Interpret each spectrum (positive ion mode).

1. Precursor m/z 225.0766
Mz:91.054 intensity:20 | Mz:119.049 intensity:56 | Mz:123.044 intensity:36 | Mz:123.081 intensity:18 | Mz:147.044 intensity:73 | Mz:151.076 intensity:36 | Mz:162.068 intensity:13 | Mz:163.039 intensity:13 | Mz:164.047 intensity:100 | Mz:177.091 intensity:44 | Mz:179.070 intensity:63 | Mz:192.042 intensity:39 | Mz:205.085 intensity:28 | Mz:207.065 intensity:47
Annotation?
Assigned ions: 179.070 C10H11O3+, 147.044 C9H7O2+. Formula C11H12O5, ion [M+H]+. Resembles 6,8-dihydroxy-7-methoxy-3-methyl-3,4-dihydroisochromen-1-one (COc1c(O)cc2c(c1O)C(=O)OC(C)C2) but not peak for peak; possibly an isomer. Ambiguous: 4,8-dihydroxy-6-methoxy-3-methyl-3,4-dihydroisochromen-1-one (COc1cc(O)c2c(c1)C(O)C(C)OC2=O) fits too. RT 3.4 min.

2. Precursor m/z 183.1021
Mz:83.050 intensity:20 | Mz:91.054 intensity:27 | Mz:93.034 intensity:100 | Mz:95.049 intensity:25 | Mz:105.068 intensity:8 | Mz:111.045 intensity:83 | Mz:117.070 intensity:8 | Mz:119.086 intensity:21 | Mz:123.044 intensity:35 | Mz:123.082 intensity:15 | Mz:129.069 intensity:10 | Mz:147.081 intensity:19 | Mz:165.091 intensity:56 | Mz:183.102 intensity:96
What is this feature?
C10H15O3+; most likely C10H14O3 as [M+H]+. No structure assigned. RT 3.0 min.

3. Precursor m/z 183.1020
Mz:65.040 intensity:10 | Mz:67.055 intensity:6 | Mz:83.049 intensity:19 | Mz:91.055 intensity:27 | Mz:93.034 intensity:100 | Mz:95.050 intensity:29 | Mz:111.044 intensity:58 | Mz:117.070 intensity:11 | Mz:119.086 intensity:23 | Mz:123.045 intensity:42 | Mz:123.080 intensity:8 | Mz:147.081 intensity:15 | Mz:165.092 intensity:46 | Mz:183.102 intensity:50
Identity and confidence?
The ion is C10H15O3+. RT 3.1 min.

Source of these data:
Instrument: impact HD
Method: LC-MS/MS, Bruker impact HD
Run type: blank
Study: Metabolomic fungi samples grown on a Cheerios-based medium
Keywords: Metabolomic, fungi, Microbes, Cheerios
